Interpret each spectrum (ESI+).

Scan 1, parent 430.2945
MZ 161.132 INT 11 C12H17+
MZ 170.117 INT 29 C9H16NO2+ from *c1c(O)c(C(C)CC)n(C)c1O
MZ 182.117 INT 26 C10H16NO2+
MZ 196.133 INT 7 C11H18NO2+
MZ 214.107 INT 100 C10H16NO4+
MZ 340.226 INT 11 C22H30NO2+ (C4H10O2 lost)
MZ 358.237 INT 8 C22H32NO3+ from *C1C=CC2CC(C)CC(C)C2C1C(=O)c1c(O)c(C(C)CC)n(C)c1O
MZ 394.273 INT 11 C26H36NO2+ (2 H2O lost)
MZ 412.284 INT 56 C26H38NO3+ (H2O lost)
MZ 413.288 INT 10
Annotation: [M+H]+ of C26H39NO4; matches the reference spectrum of CCC(C)c1c(O)c(C(=O)C2C3C(C)CC(C)CC3C=CC2C2(C)OC2C)c(O)n1C. Eluted at 483 s.

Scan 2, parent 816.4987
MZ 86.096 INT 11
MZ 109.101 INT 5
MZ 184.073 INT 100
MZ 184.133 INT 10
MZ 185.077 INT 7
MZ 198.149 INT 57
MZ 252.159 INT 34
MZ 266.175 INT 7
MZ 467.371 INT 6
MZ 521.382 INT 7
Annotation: Unknown. Eluted at 486 s.

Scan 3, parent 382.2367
MZ 81.070 INT 12 C6H9+
MZ 98.024 INT 13 C4H4NO2+
MZ 178.086 INT 31 C10H12NO2+
MZ 239.180 INT 15 C18H23+
MZ 270.148 INT 12 C17H20NO2+
MZ 296.164 INT 12 C19H22NO2+ (C5H10O lost)
MZ 302.175 INT 14 C18H24NO3+ (C6H8 lost)
MZ 314.175 INT 22 C19H24NO3+ (C5H8 lost)
MZ 338.212 INT 20 C22H28NO2+ (C2H4O lost)
MZ 382.237 INT 100 precursor
Annotation: The ion is C24H32NO3+. Estimated probability 1.00. Eluted at 480 s.
Possible structures for C24H33NO4 [M+H-H2O]+ (probability): 0.30 Altersetin, CC=CC=CC1C=CC2CC(C)CCC2C1(C)C(O)=C1C(=O)NC(C(C)O)C1=O | 0.70 something else

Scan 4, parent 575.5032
MZ 57.070 INT 65 C4H9+
MZ 67.054 INT 77 C5H7+
MZ 69.070 INT 31 C5H9+
MZ 71.086 INT 53 C5H11+
MZ 81.070 INT 91 C6H9+
MZ 83.085 INT 38 C6H11+
MZ 85.101 INT 34 C6H13+
MZ 95.085 INT 100 C7H11+
MZ 109.101 INT 49 C8H13+
MZ 575.503 INT 87 precursor
Annotation: The ion is C37H67O4+. Class: Glycerolipids. Estimated probability 1.00. Eluted at 480 s.

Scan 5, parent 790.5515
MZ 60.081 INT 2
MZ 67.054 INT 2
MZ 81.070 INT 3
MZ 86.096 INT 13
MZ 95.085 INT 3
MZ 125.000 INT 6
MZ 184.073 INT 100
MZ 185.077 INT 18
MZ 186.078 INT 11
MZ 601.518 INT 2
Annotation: No confident match or formula. Eluted at 478 s.

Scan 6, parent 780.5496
MZ 81.070 INT 9 C6H9+
MZ 86.096 INT 47 C5H12N+
MZ 95.085 INT 10 C7H11+
MZ 146.982 INT 100 C2H5NaO4P+
MZ 184.073 INT 42
MZ 575.503 INT 11 C37H67O4+
MZ 597.485 INT 33
MZ 598.488 INT 8
MZ 721.477 INT 22 C39H71NaO8P+ (C3H9N lost)
MZ 780.550 INT 25 precursor
Annotation: Ion C42H80NNaO8P+, likely [M+Na]+ of C42H80NO8P; structure open. Class: Glycerophospholipids. Estimated probability 0.97. Eluted at 480 s.

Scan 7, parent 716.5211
MZ 57.070 INT 6 C4H9+
MZ 67.054 INT 6 C5H7+
MZ 71.086 INT 5 C5H11+
MZ 81.070 INT 9 C6H9+
MZ 95.085 INT 9 C7H11+
MZ 282.279 INT 14 C18H36NO+
MZ 306.279 INT 100 C20H36NO+
MZ 307.282 INT 11
MZ 313.273 INT 13 C19H37O3+
MZ 575.502 INT 23 C37H67O4+
Annotation: [M+H]+ of PE 34:2, C39H74NO8P. Estimated probability 0.95. Eluted at 479 s.

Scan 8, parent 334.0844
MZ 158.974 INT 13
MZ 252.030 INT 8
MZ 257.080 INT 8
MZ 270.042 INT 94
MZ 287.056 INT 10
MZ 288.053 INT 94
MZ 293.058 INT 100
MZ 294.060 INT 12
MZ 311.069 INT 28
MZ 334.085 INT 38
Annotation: Not annotated. Eluted at 477 s.

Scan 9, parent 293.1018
MZ 197.059 INT 4 C13H9O2+ (C2H8O4 lost)
MZ 201.091 INT 9 C13H13O2+ (C2H4O4 lost)
MZ 211.076 INT 5 C14H11O2+ (CH6O4 lost)
MZ 213.091 INT 6 C14H13O2+ (CH4O4 lost)
MZ 229.086 INT 25 C14H13O3+ (CH2O2 + H2O lost)
MZ 231.101 INT 5 C14H15O3+ (CH2O3 lost)
MZ 239.070 INT 8 C15H11O3+ (3 H2O lost)
MZ 257.081 INT 100 C15H13O4+ (2 H2O lost)
MZ 258.084 INT 7
MZ 275.091 INT 26 C15H15O5+ (H2O lost)
Annotation: C15H16O6, seen as [M+H]+. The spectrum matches Altenuene, COc1cc(O)c2c(c1)C1=CC(O)C(O)CC1(C)OC2=O (MSI level 2). Eluted at 479 s.

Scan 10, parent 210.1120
MZ 112.039 INT 21 C5H6NO2+ (C6H10O lost)
MZ 150.055 INT 6 C8H8NO2+ (C3H8O lost)
MZ 151.039 INT 5 C8H7O3+ (C3H9N lost)
MZ 154.050 INT 100 C7H8NO3+ (C4H8 lost)
MZ 155.053 INT 4
MZ 168.065 INT 15 C8H10NO3+ (C3H6 lost)
MZ 169.049 INT 15
MZ 170.096 INT 15
MZ 182.081 INT 5 C9H12NO3+ (C2H4 lost)
MZ 210.112 INT 10 precursor
Annotation: Ion C11H16NO3+, likely [M+H]+ of C11H15NO3; structure open. Estimated probability 0.85. Eluted at 483 s.

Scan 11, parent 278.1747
MZ 67.054 INT 6 C5H7+
MZ 81.070 INT 9 C6H9+
MZ 95.086 INT 9 C7H11+
MZ 109.101 INT 5 C8H13+
MZ 140.034 INT 18 C6H6NO3+
MZ 149.023 INT 6 C8H5O3+
MZ 154.050 INT 7 C7H8NO3+
MZ 208.097 INT 5 C11H14NO3+ (C5H10 lost)
MZ 236.173 INT 5
MZ 278.175 INT 100 precursor
Annotation: Ion C16H24NO3+, likely [M+H]+ of C16H23NO3; structure open. Estimated probability 0.99. Eluted at 485 s.
Possible structures for C16H23NO3 [M+H]+ (probability): 0.18 Cordypyridone B, C=CC1(C)CC(C)CC(C)C1c1c(O)ccn(O)c1=O | 0.08 CC1CC(C)C2c3c(ccn(O)c3=O)OC(C)C2(C)C1 | 0.04 Asperpyridone A, COn1ccc2c(c1=O)C1C(C)CC(C)CC1C(C)O2 | 0.04 Hypocrellutin A, CC1CC(C)C2c3c(ccn(O)c3=O)OC(C)(C1)C2C | 0.03 Methyl pyridoxatin, C=CC1CC(C)CC(C)C1c1c(O)ccn(OC)c1=O | 0.63 something else

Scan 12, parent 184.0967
MZ 97.065 INT 4 C6H9O+ (C3H5NO2 lost)
MZ 125.060 INT 31 C7H9O2+ (C2H5NO lost)
MZ 139.075 INT 39 C8H11O2+ (CH3NO lost)
MZ 141.983 INT 5
MZ 142.050 INT 6 C6H8NO3+ (C3H6 lost)
MZ 142.086 INT 6 C7H12NO2+ (C2H2O lost)
MZ 157.086 INT 6 C8H13O3+ (HCN lost)
MZ 166.086 INT 10 C9H12NO2+ (H2O lost)
MZ 167.070 INT 24 C9H11O3+ (NH3 lost)
MZ 184.096 INT 100 precursor
Annotation: The ion is C9H14NO3+. Estimated probability 0.99. Eluted at 484 s.

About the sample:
MS platform: Q Exactive
Method: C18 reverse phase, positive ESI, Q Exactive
Run type: blank
Title: Chemical and Genetic Fungal Diversity
Tags: LCMS, ALTERNARIA
Repository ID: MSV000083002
